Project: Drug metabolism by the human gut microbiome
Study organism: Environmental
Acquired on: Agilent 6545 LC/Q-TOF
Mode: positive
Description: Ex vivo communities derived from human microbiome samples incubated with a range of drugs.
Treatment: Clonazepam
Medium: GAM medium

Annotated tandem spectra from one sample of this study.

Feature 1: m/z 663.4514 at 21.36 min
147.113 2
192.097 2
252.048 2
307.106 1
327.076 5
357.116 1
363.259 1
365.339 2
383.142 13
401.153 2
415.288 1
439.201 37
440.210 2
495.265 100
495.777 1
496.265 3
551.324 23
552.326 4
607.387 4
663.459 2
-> Level 2: Tris(2,4-di-tert-butylphenyl)phosphate | C42H63O4P | [M+H]+ | CC(C)(C)c1ccc(OP(=O)(Oc2ccc(C(C)(C)C)cc2C(C)(C)C)Oc2ccc(C(C)(C)C)cc2C(C)(C)C)c(C(C)(C)C)c1. Compound class: Organic acids and derivatives / Organic phosphoric acids and derivatives.
Peak assignments: 383.142 = C22H24O4P+; 439.201 = C26H32O4P+; 495.265 = C30H40O4P+; 551.324 = C34H48O4P+; 607.387 = C38H56O4P+ loss of C4H8

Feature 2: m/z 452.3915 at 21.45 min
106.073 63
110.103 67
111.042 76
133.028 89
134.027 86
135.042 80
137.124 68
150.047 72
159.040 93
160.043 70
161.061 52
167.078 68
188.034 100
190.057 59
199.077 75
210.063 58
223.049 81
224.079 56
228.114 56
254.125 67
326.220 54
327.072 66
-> Unassigned.

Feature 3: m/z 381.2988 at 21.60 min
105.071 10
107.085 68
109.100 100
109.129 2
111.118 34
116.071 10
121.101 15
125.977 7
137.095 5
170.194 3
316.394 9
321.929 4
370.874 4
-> Composition C23H41O4+; not identified further.
Peak assignments: 107.085 = C8H11+; 109.100 = C8H13+; 111.118 = C8H15+; 121.101 = C9H13+; 137.095 = C9H13O+

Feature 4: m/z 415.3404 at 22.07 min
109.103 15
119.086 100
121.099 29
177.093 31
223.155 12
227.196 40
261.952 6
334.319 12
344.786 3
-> No confident match or formula.

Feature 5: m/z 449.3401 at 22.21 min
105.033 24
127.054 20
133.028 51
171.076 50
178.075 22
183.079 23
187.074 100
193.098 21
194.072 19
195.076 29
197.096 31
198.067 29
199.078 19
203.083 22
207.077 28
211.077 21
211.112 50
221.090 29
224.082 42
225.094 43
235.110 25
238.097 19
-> Composition C31H45O2+; not identified further. Likely class: Prenol lipids.
Possible structures (probability): Phytonadione epoxide, (E,2S,3R)-, CC(=CCC12OC1(C)C(=O)c1ccccc1C2=O)CCCC(C)CCCC(C)CCCC(C)C as [M+H-H2O]+: 0.09; CC(C=CCC(C)CCCC(C)CCCC(C)C)=CC=C1C(=O)c2ccccc2C(=O)C1C as [M+H]+ (in silico): 0.06; C#CC(C)(CCCC(C)CCCC(C)CCCC(C)C)C1=C(C)C(=O)c2ccccc2C1=O as [M+H]+: 0.03; none of these: 0.82
Peak assignments: 105.033 = C7H5O+; 127.054 = C10H7+; 133.028 = C8H5O2+; 183.079 = C13H11O+; 187.074 = C12H11O2+; 197.096 = C14H13O+; 203.083 = C16H11+; 211.112 = C15H15O+; 235.110 = C17H15O+

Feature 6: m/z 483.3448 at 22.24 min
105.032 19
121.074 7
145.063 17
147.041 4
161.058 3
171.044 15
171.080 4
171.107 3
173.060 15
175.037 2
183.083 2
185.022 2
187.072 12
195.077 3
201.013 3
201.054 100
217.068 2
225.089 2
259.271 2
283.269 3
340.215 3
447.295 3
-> Composition C31H47O4+; not identified further. Likely class: Prenol lipids.
Peak assignments: 105.032 = C7H5O+; 171.044 = C11H7O2+; 171.080 = C12H11O+; 173.060 = C11H9O2+; 201.054 = C12H9O3+

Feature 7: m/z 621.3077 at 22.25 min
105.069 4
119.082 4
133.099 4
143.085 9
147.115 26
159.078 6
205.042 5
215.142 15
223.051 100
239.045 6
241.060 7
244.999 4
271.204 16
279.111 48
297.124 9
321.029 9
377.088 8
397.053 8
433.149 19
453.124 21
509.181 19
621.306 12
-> Likely formula C33H50O7P2 ([M+H]+, ion C33H51O7P2+). Likely class: Benzene and substituted derivatives.
Possible structures for C33H50O7P2 [M+H]+ (probability): CC(C)(C)c1ccc(OP2OCC3(CO2)COP(=O)(Oc2ccc(C(C)(C)C)cc2C(C)(C)C)OC3)c(C(C)(C)C)c1: 0.30; CC(C)(C)c1ccc(OP2(=O)OCC3(CO2)COP(=O)(c2ccc(C(C)(C)C)cc2C(C)(C)C)OC3)c(C(C)(C)C)c1 (in silico): 0.04; none of these: 0.66
Peak assignments: 105.069 = C8H9+; 143.085 = C11H11+; 147.115 = C11H15+; 215.142 = C15H19O+; 223.051 = C11H12O3P+; 241.060 = C11H14O4P+; 271.204 = C19H27O+; 377.088 = C15H23O7P2+; 433.149 = C19H31O7P2+; 453.124 = C21H27O7P2+; 509.181 = C25H35O7P2+; 621.306 = C33H51O7P2+ (precursor)

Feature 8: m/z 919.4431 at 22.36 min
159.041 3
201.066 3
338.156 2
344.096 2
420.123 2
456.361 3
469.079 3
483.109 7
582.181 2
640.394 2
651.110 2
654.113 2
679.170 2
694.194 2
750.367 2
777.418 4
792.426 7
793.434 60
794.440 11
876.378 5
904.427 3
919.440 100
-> No annotation.
